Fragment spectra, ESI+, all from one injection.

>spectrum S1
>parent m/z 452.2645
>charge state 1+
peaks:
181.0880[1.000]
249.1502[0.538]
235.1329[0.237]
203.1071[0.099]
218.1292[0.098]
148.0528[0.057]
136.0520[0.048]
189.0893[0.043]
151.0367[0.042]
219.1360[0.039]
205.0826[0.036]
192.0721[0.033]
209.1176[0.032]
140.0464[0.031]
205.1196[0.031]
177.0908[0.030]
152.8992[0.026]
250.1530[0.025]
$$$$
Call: Composition C24H38NO7+; not identified further. (p = 0.97). Elutes at 3.4 min.
Peak assignments: 189.0893 C12H13O2+ | 203.1071 C13H15O2+ | 235.1329 C14H19O3+ | 249.1502 C15H21O3+

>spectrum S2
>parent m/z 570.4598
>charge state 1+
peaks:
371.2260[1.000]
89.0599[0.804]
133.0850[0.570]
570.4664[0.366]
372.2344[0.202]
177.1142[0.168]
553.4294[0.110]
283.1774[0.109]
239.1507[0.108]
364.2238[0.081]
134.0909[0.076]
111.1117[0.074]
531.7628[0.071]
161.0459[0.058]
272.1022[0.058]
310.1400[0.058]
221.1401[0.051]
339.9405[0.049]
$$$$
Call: Likely formula C29H60O9 ([M+NH4]+, ion C29H64NO9+). Class: Organooxygen compounds. (p = 0.92). Elutes at 4.4 min.
Candidates for C29H60O9 [M+NH4]+, with the chance of each: 0.26 CCCCCCCCCCCC(C)OCCOCCOCCOCCOCCOCCOCCOCCO | 0.14 CCCCCCCCCCCCCOCCOCCOCCOCCOCCOCCOCCOCCO | 0.04 CCCCCCCCCCC(CC)OCCOCCOCCOCCOCCOCCOCCOCCO (in silico) | 0.03 CCCCCCC(CCCCCC)OCCOCCOCCOCCOCCOCCOCCOCCO (in silico) | 0.53 not listed
Peak assignments: 89.0599 C4H9O2+ | 133.0850 C6H13O3+ | 161.0459 C6H9O5+ | 221.1401 C10H21O5+ | 239.1507 C10H23O6+ | 371.2260 C16H35O9+ | 553.4294 C29H61O9+ (loss of NH3)

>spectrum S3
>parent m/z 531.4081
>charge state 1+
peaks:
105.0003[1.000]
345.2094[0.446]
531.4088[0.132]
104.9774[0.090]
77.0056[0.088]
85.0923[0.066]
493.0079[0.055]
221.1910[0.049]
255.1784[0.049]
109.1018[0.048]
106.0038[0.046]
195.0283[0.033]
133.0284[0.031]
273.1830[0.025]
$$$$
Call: Likely formula C30H58O5S ([M+H]+, ion C30H59O5S+). Class: Carboxylic acids and derivatives. (p = 0.93). Elutes at 5.8 min.
Candidates for C30H58O5S [M+H]+, with the chance of each: 0.30 Didodecyl 3,3'-sulphinylbispropionate, CCCCCCCCCCCCOC(=O)CC[S+]([O-])CCC(=O)OCCCCCCCCCCCC | 0.04 CCCCCCCCCCCCOC(=O)CCSCCC(=O)OCCCCCCC(O)CCCCC | 0.03 CCCCCCCCCCCCOC(=O)CCSCC(O)C(=O)OCCCCCCCCCCCC | 0.03 CCCCCCCCCCCCOC(=O)CCSCCC(=O)OCCCCCCCCCCCCO (in silico) | 0.60 not listed
Peak assignments: 77.0056 C2H5OS+ | 105.0003 C3H5O2S+ | 109.1018 C8H13+ | 221.1910 C15H25O+ | 255.1784 C15H27OS+ | 345.2094 C18H33O4S+ | 531.4088 C30H59O5S+ (precursor)

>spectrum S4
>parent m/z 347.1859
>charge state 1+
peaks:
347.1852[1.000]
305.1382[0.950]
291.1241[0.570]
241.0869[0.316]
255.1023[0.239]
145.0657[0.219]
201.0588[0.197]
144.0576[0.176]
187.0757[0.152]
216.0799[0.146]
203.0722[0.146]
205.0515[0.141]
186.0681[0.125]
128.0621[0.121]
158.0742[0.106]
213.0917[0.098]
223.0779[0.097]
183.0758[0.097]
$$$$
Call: Best structure, with high confidence: Swietenocoumarin I, C=CC(C)(C)c1cc2cc(CC(O)C(C)(C)O)c(OC)cc2oc1=O (C20H26O5, [M+H]+). Class: Coumarins and derivatives. (p = 0.91). Elutes at 3.3 min.
Candidates for C20H26O5 [M+H]+, with the chance of each: 0.91 Swietenocoumarin I, C=CC(C)(C)c1cc2cc(CC(O)C(C)(C)O)c(OC)cc2oc1=O | 0.09 not listed
Peak assignments: 145.0657 C10H9O+ | 187.0757 C12H11O2+ | 203.0722 C12H11O3+ | 205.0515 C11H9O4+ | 213.0917 C14H13O2+ | 291.1241 C16H19O5+ (loss of C4H8) | 305.1382 C17H21O5+ (loss of C3H6) | 347.1852 C20H27O5+ (precursor)

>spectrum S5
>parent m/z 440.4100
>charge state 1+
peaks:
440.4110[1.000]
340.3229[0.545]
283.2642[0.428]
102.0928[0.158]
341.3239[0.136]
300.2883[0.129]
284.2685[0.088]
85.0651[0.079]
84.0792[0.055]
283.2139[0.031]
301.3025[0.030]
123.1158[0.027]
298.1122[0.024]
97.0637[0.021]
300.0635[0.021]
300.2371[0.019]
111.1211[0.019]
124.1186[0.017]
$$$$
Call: Likely formula C27H53NO3 ([M+H]+, ion C27H54NO3+). (p = 0.93). Elutes at 4.1 min.
Candidates for C27H53NO3 [M+H]+, with the chance of each: 0.20 CCCCCCCCCCCCCCCC(=O)OCCN1C(C)(C)CC(O)CC1(C)C (in silico) | 0.80 not listed
Peak assignments: 84.0792 C5H10N+ | 85.0651 C5H9O+ | 102.0928 C5H12NO+ | 123.1158 C9H15+ | 283.2642 C18H35O2+ | 300.2883 C18H38NO2+ | 340.3229 C21H42NO2+ | 440.4110 C27H54NO3+ (precursor)

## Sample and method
Acquired on: Maxis II HD Bruker q-TOF
Run type: standard
Dataset: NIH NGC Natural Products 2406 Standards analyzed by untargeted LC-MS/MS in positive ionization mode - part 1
Keywords: Natural Products, NIH, Standards, Spectral libraries, Pure compounds
